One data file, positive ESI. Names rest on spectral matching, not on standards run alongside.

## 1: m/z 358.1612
84.0446 / 2
86.0966 / 17 C5H12N+
112.0502 / 2
124.0505 / 5 C5H6N3O+
132.1021 / 5 C6H14NO2+
156.0810 / 4
180.1133 / 50 C9H14N3O+
208.1085 / 5 C10H14N3O2+
209.0559 / 3
226.1188 / 100 C10H16N3O3+
227.0668 / 3
229.0980 / 2
Ion C15H24N3O7+, likely [M+H]+ of C15H23N3O7; structure open. Retention 1.9 min.

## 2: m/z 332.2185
86.0966 / 3
87.0555 / 2
88.0394 / 3
88.0758 / 100 C4H10NO+
93.0700 / 3
95.0856 / 16 C7H11+
109.1012 / 5 C8H13+
112.1122 / 11 C7H14N+
119.0858 / 3
130.1227 / 41 C7H16NO+
137.0961 / 12 C9H13O+
149.0598 / 5 C9H9O2+
154.1227 / 32 C9H16NO+
155.1066 / 2
161.0922 / 5 C6H13N2O3+
168.1020 / 2
171.1493 / 33 C9H19N2O+
172.1333 / 26 C9H18NO2+
173.1285 / 7 C8H17N2O2+
186.1126 / 3
189.1599 / 8 C9H21N2O2+
227.1395 / 4 C11H19N2O3+
228.1236 / 4
242.1749 / 3
245.1499 / 7 C11H21N2O4+ (C4H9NO lost)
314.2077 / 9 C15H28N3O4+ (H2O lost)
Best ion formula, uncertain: C15H30N3O5+. Retention 2.2 min.

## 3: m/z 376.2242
84.0810 / 3
125.0712 / 3
209.1287 / 18 C11H17N2O2+
266.1868 / 7 C14H24N3O2+
308.1967 / 4 C16H26N3O3+ (C4H4O lost)
334.2129 / 100 C18H28N3O3+ (C2H2O lost)
358.2138 / 3
376.2239 / 44 C20H30N3O4+ (precursor)
Ion C20H30N3O4+, likely [M+H]+ of C20H29N3O4; structure open. Retention 2.2 min.

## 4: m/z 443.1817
91.0543 / 7 C7H7+
100.0394 / 7 C4H6NO2+
103.0543 / 7 C8H7+
104.0495 / 4
106.0651 / 4
117.0699 / 36 C9H9+
118.0651 / 71 C8H8N+
119.0493 / 4
120.0808 / 8 C8H10N+
129.0699 / 7 C10H9+
136.0758 / 10 C8H10NO+
141.0699 / 21 C11H9+
146.0601 / 7 C9H8NO+
156.0809 / 76 C11H10N+
158.0966 / 82 C11H12N+
159.0805 / 6 C11H11O+
160.0758 / 10 C10H10NO+
164.0707 / 12 C9H10NO2+
174.0914 / 21 C11H12NO+
184.0758 / 14 C12H10NO+
185.0598 / 20 C12H9O2+
188.0707 / 96 C11H10NO2+
202.0863 / 100 C12H12NO2+
203.0703 / 92 C12H11O3+
206.0813 / 21 C11H12NO3+
220.0968 / 6 C12H14NO3+
246.1279 / 4 C18H16N+
407.1603 / 17 C23H23N2O5+ (2 H2O lost)
Ion C23H27N2O7+, likely [M+H]+ of C23H26N2O7; structure open. Retention 2.3 min.

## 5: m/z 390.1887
84.0446 / 32 C4H6NO+
84.0811 / 6 C5H10N+
86.0966 / 44 C5H12N+
102.0550 / 100 C4H8NO2+
112.0394 / 33 C5H6NO2+
116.0709 / 10 C5H10NO2+
129.0657 / 6 C5H9N2O2+
130.0500 / 43 C5H8NO3+
132.1020 / 23 C6H14NO2+
136.0762 / 5 C8H10NO+
171.0767 / 4
181.0974 / 6 C9H13N2O2+
182.0809 / 4 C9H12NO3+
193.0502 / 5 C10H9O4+
197.1285 / 45 C10H17N2O2+
199.0716 / 23 C8H11N2O4+
201.1235 / 4
209.0918 / 3
211.0721 / 5 C9H11N2O4+
213.0874 / 9 C9H13N2O4+
213.1232 / 4
225.1231 / 5 C11H17N2O3+
241.0819 / 30 C10H13N2O5+
243.1340 / 44 C11H19N2O4+
247.1293 / 4
259.0940 / 6 C10H15N2O6+
358.1472 / 4
372.1757 / 6 C16H26N3O7+ (H2O lost)
Ion C16H28N3O8+, likely [M+H]+ of C16H27N3O8; structure open. Retention 1.8 min.

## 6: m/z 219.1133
86.0966 / 2
120.0808 / 100 C8H10N+ (C4H5NO2 lost)
128.0583 / 2
128.1071 / 3
146.0965 / 11 C10H12N+ (C2H3NO2 lost)
173.1003 / 3
174.0914 / 7 C11H12NO+ (CH3NO lost)
191.1178 / 12 C11H15N2O+ (CO lost)
219.1131 / 20 C12H15N2O2+ (precursor)
The ion is C12H15N2O2+. Likely class: Carboxylic acids and derivatives. Retention 1.9 min.

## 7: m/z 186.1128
80.0497 / 5 C5H6N+
84.0446 / 6 C4H6NO+
84.0810 / 12 C5H10N+
84.9599 / 6
86.0966 / 5 C5H12N+
98.0602 / 4
109.0648 / 2
112.1123 / 6 C7H14N+ (C2H2O3 lost)
122.0965 / 16 C8H12N+ (CH2O2 + H2O lost)
130.0498 / 2
140.1071 / 100 C8H14NO+ (CH2O2 lost)
163.0027 / 2
186.1126 / 51 C9H16NO3+ (precursor)
Ion C9H16NO3+, likely [M+H]+ of C9H15NO3; structure open. Likely class: Carboxylic acids and derivatives. Retention 2.2 min.

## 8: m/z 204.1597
84.0445 / 2
84.0811 / 2
90.0914 / 91 C4H12NO+
97.0648 / 2
98.0602 / 22 C5H8NO+
106.0499 / 5 C3H8NO3+ (C7H14 lost)
109.0649 / 3
114.0914 / 3
116.0706 / 3
126.0914 / 12 C7H12NO+ (C3H10O2 lost)
132.1022 / 4 C6H14NO2+ (C4H8O lost)
139.9820 / 5
144.1021 / 5 C7H14NO2+ (C3H8O lost)
168.1382 / 8 C10H18NO+ (2 H2O lost)
186.1490 / 100 C10H20NO2+ (H2O lost)
204.1596 / 94 C10H22NO3+ (precursor)
Ion C10H22NO3+, likely [M+H]+ of C10H21NO3; structure open. Retention 1.9 min.
Chance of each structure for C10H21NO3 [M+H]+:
  6-hydroxy-N-(4-hydroxybutyl)hexanamide, O=C(CCCCCO)NCCCCO 0.06
  CCCC(O)CC(=O)NCCCCO (in silico) 0.05
  none of these 0.89

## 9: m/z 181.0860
79.0545 / 7 C6H7+
83.0493 / 3
91.0543 / 7 C7H7+ (C3H6O3 lost)
93.0700 / 13 C7H9+ (C3H4O3 lost)
95.0492 / 18 C6H7O+ (C4H6O2 lost)
97.0648 / 6 C6H9O+ (C4H4O2 lost)
99.0442 / 4
101.0235 / 2
105.0702 / 3
107.0494 / 6 C7H7O+ (C3H6O2 lost)
107.0856 / 31 C8H11+ (C2H2O3 lost)
109.0649 / 3
111.9684 / 5
117.0699 / 7 C9H9+ (CH2O2 + H2O lost)
121.0651 / 4
125.0598 / 27 C7H9O2+ (C3H4O lost)
135.0805 / 100 C9H11O+ (CH2O2 lost)
135.0917 / 41
136.0997 / 3
137.0963 / 5
139.0758 / 4
140.0683 / 3
163.0751 / 8 C10H11O2+ (H2O lost)
163.0868 / 31
163.1231 / 2
181.0852 / 35 C10H13O3+ (precursor)
The ion is C10H13O3+. Retention 1.8 min.

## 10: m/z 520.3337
86.0966 / 5
87.0443 / 10 C4H7O2+
89.0599 / 100 C4H9O2+
96.9837 / 4
122.8563 / 5
132.0285 / 5
133.0861 / 87 C6H13O3+
177.1122 / 22 C8H17O4+
179.8995 / 5
205.0489 / 5
238.2103 / 5
450.8954 / 5
503.3058 / 11 C22H47O12+ (NH3 lost)
[M+NH4]+ of C22H46O12. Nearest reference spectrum undecaethylene glycol, OCCOCCOCCOCCOCCOCCOCCOCCOCCOCCOCCO; the fit is partial, so an isomer is as likely. Compound class: Organooxygen compounds. Retention 2.3 min.

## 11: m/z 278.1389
83.0494 / 22 C5H7O+
86.0965 / 3
111.0442 / 100 C6H7O2+
149.1074 / 2
150.0915 / 6 C9H12NO+
168.1021 / 50 C9H14NO2+
213.9234 / 3
278.1382 / 14 C15H20NO4+ (precursor)
Ion C15H20NO4+, likely [M+H]+ of C15H19NO4; structure open. Retention 2.1 min.

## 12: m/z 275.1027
118.0652 / 7 C8H8N+
130.0653 / 9 C9H8N+
156.0810 / 10 C11H10N+
159.0919 / 76 C10H11N2+
168.0809 / 7 C12H10N+
184.0758 / 42 C12H10NO+ (C2H5NO3 lost)
185.1074 / 3
188.0710 / 6 C11H10NO2+ (C3H5NO2 lost)
202.0864 / 100 C12H12NO2+ (C2H3NO2 lost)
212.0706 / 3
229.0979 / 4
231.1127 / 2
240.0655 / 9 C14H10NO3+ (H2O + NH3 lost)
258.0767 / 9 C14H12NO4+ (NH3 lost)
275.1032 / 7 C14H15N2O4+ (precursor)
C14H15N2O4+ fits the precursor and fragments; [M+H]+ of C14H14N2O4. Structure not assigned. Retention 2.1 min.

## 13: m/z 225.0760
149.0598 / 100 C9H9O2+ (C2H4O3 lost)
181.0859 / 79 C10H13O3+ (CO2 lost)
192.0417 / 2
193.0495 / 7 C10H9O4+ (CH4O lost)
207.0652 / 38 C11H11O4+ (H2O lost)
Ion C11H13O5+, likely [M+H]+ of C11H12O5; structure open. Retention 2.1 min.

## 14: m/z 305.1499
84.0810 / 19 C5H10N+
86.0965 / 4
112.0758 / 100 C6H10NO+
120.0808 / 3
146.0962 / 2
162.0914 / 5 C10H12NO+
174.0878 / 3
208.0974 / 12 C11H14NO3+ (C5H7NO lost)
219.1134 / 5 C12H15N2O2+ (C4H6O2 lost)
259.1440 / 7 C15H19N2O2+ (CH2O2 lost)
287.1376 / 6
287.1719 / 4
305.1499 / 56 C16H21N2O4+ (precursor)
Ion C16H21N2O4+, likely [M+H]+ of C16H20N2O4; structure open. Likely class: Carboxylic acids and derivatives. Retention 1.9 min.
Chance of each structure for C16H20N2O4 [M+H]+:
  CC(=O)N1CCCC1C(=O)NC(Cc1ccccc1)C(=O)O 0.22
  CC(=O)NC(Cc1ccccc1)C(=O)N1CCCC1C(=O)O 0.04
  none of these 0.74

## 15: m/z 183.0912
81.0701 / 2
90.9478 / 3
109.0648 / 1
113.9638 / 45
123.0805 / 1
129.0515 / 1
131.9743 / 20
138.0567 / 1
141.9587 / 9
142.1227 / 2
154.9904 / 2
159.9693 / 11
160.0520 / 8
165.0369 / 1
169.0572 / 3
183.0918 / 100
No confident match or formula. Retention 2.3 min.

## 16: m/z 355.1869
84.0809 / 7 C5H10N+
86.0967 / 15 C5H12N+
97.0285 / 11 C5H5O2+
98.0602 / 10 C5H8NO+
99.0440 / 5 C5H7O2+
105.0701 / 6 C8H9+
116.0704 / 5 C5H10NO2+
120.0810 / 4 C8H10N+
138.0550 / 4 C7H8NO2+
139.0869 / 16 C7H11N2O+
162.0584 / 4
166.1230 / 7 C10H16NO+
167.0814 / 11 C8H11N2O2+
181.1333 / 4 C10H17N2O+
190.0528 / 13
194.1177 / 46 C11H16NO2+
209.1286 / 4 C11H17N2O2+
211.1442 / 96 C11H19N2O2+
212.1281 / 42 C11H18NO3+
221.1297 / 12 C12H17N2O2+
223.1443 / 11 C12H19N2O2+
235.1082 / 9 C12H15N2O3+
253.1166 / 5
307.1663 / 5 C16H23N2O4+ (CH4O2 lost)
309.1810 / 70 C16H25N2O4+ (CH2O2 lost)
319.1657 / 73 C17H23N2O4+ (2 H2O lost)
337.1758 / 14 C17H25N2O5+ (H2O lost)
355.1867 / 100 C17H27N2O6+ (precursor)
Ion C17H27N2O6+, likely [M+H]+ of C17H26N2O6; structure open. Retention 2.1 min.
Chance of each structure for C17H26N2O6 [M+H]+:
  CC(C)CC1C(=O)N2CCCC2C2(O)OC(C(=O)O)(C(C)C)C(=O)N12 0.27
  none of these 0.73

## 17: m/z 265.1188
84.0810 / 17 C5H10N+
86.0968 / 6 C5H12N+
100.0396 / 5 C4H6NO2+
108.0443 / 4 C6H6NO+
120.0446 / 7 C7H6NO+
120.0809 / 100 C8H10N+
136.0395 / 3
148.0394 / 22 C8H6NO2+
149.0713 / 4 C8H9N2O+
149.1076 / 4 C9H13N2+
162.0916 / 25 C10H12NO+
166.0864 / 26 C9H12NO2+ (C4H5NO2 lost)
175.0753 / 2
177.1020 / 6 C10H13N2O+ (C3H4O3 lost)
190.0863 / 4
191.1180 / 40 C11H15N2O+ (C2H2O3 lost)
195.1129 / 9 C10H15N2O2+ (C3H2O2 lost)
202.0866 / 4 C12H12NO2+ (CH5NO2 lost)
219.1131 / 84 C12H15N2O2+ (CH2O2 lost)
224.1005 / 2
237.1236 / 11 C12H17N2O3+ (CO lost)
265.1175 / 7 C13H17N2O4+ (precursor)
Ion C13H17N2O4+, likely [M+H]+ of C13H16N2O4; structure open. Likely class: Carboxylic acids and derivatives. Retention 2.0 min.
Chance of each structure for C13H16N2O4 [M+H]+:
  2-[(2-acetamidoacetyl)amino]-3-phenylpropanoic acid, CC(=O)NCC(=O)NC(Cc1ccccc1)C(=O)O 0.18
  none of these 0.82

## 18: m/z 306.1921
79.0546 / 13 C6H7+
84.0810 / 6 C5H10N+
86.0967 / 16 C5H12N+
89.1076 / 3
91.0543 / 5 C7H7+
93.0700 / 15 C7H9+
95.0857 / 3
97.0649 / 13 C6H9O+
114.0916 / 12 C6H12NO+
121.0649 / 74 C8H9O+
132.1019 / 18 C6H14NO2+
138.0914 / 45 C8H12NO+
139.0752 / 10 C8H11O2+
144.1018 / 5 C7H14NO2+
156.1022 / 17 C8H14NO2+
164.0707 / 5 C9H10NO2+
174.1126 / 17 C8H16NO3+
188.0706 / 8
196.0973 / 4
205.0971 / 5
210.1488 / 4 C12H20NO2+ (C2H8O4 lost)
226.1797 / 5 C13H24NO2+ (CH4O4 lost)
228.1592 / 12 C12H22NO3+ (C2H6O3 lost)
234.1489 / 17 C14H20NO2+ (H8O4 lost)
242.1020 / 4
252.1596 / 53 C14H22NO3+ (3 H2O lost)
270.1702 / 100 C14H24NO4+ (2 H2O lost)
288.1807 / 63 C14H26NO5+ (H2O lost)
Ion C14H28NO6+, likely [M+H]+ of C14H27NO6; structure open. Retention 2.0 min.

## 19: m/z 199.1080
85.0398 / 31 C3H5N2O+
97.0077 / 2
97.0398 / 10 C4H5N2O+
106.9921 / 7
125.0026 / 18
153.1024 / 100 C8H13N2O+ (CH2O2 lost)
158.0032 / 9
176.0130 / 6
199.1073 / 7 C9H15N2O3+ (precursor)
Ion C9H15N2O3+, likely [M+H]+ of C9H14N2O3; structure open. Likely class: Carboxylic acids and derivatives. Retention 2.3 min.
Chance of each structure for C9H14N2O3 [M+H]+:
  2-[(2-isocyanoacetyl)amino]-4-methylpentanoic acid, [C-]#[N+]CC(=O)NC(CC(C)C)C(=O)O 0.25
  4-methyl-2-(2-oxo-1H-imidazol-3-yl)pentanoic acid, CC(C)CC(C(=O)O)n1cc[nH]c1=O 0.07
  none of these 0.68

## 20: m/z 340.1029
84.0447 / 8 C4H6NO+
84.0810 / 9 C5H10N+
86.0966 / 51 C5H12N+
120.0809 / 100 C8H10N+
129.0184 / 8 C5H5O4+
132.1020 / 39
156.0291 / 15 C6H6NO4+
166.0863 / 16 C9H12NO2+
167.1546 / 16
181.0973 / 53
184.0761 / 7 C12H10NO+
195.1491 / 10
196.0761 / 12 C13H10NO+
209.0921 / 37
212.0708 / 12 C13H10NO2+
213.1959 / 8
214.0864 / 7 C13H12NO2+
216.0659 / 10 C12H10NO3+
223.1450 / 11
230.0818 / 37 C13H12NO3+
240.0657 / 52 C14H10NO3+
248.0925 / 15 C13H14NO4+ (C2H4O4 lost)
258.0764 / 41 C14H12NO4+ (CH6O4 lost)
268.0604 / 16 C15H10NO4+ (H8O4 lost)
276.0874 / 42 C14H14NO5+ (CH2O2 + H2O lost)
286.0707 / 8 C15H12NO5+ (3 H2O lost)
294.0984 / 29 C14H16NO6+ (CH2O2 lost)
322.2491 / 22
Ion C15H18NO8+, likely [M+H]+ of C15H17NO8; structure open. Likely class: Carboxylic acids and derivatives. Retention 2.1 min.
Chance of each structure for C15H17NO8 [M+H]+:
  O=C(O)CC(O)(CC(=O)O)C(=O)NC(Cc1ccccc1)C(=O)O 0.20
  O=C(O)CC(O)(CC(=O)NC(Cc1ccccc1)C(=O)O)C(=O)O 0.17
  none of these 0.63

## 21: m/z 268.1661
84.0809 / 11 C5H10N+
86.0966 / 5 C5H12N+
87.0442 / 9 C4H7O2+
88.0216 / 4
89.0599 / 12
94.0652 / 7 C6H8N+
120.0810 / 7 C8H10N+
129.1026 / 7 C6H13N2O+
131.0709 / 9 C6H11O3+
133.0861 / 5
134.0274 / 7
134.0968 / 4 C9H12N+
136.0623 / 10
148.1122 / 7 C10H14N+
150.0917 / 7 C9H12NO+
162.0913 / 17 C10H12NO+
176.1078 / 14 C11H14NO+ (C2H8N2O2 lost)
179.1181 / 100 C10H15N2O+ (C3H7NO2 lost)
180.1022 / 18 C10H14NO2+ (C3H8N2O lost)
194.1181 / 19 C11H16NO2+ (C2H6N2O lost)
210.1129 / 7 C11H16NO3+ (C2H6N2 lost)
222.0768 / 6
222.1125 / 19 C12H16NO3+ (CH6N2 lost)
222.1607 / 14 C12H20N3O+ (CH2O2 lost)
223.1075 / 30 C11H15N2O3+ (C2H7N lost)
240.1237 / 20
251.1495 / 4
268.1654 / 38 C13H22N3O3+ (precursor)
Best ion formula, uncertain: C13H22N3O3+. Retention 1.8 min.

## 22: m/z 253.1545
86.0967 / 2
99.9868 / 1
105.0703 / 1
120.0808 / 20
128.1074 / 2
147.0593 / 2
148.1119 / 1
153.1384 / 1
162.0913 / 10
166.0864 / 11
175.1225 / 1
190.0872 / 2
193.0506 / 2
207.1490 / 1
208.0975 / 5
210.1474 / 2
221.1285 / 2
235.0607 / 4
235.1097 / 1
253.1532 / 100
Unknown. Retention 2.3 min.

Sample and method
Species: Bacillus subtilis
MS platform: Q Exactive
Study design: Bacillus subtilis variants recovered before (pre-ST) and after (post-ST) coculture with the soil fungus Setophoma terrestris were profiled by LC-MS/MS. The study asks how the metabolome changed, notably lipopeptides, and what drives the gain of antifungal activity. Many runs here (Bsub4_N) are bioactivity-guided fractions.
Title: Bacillus-Fungus interaction IV
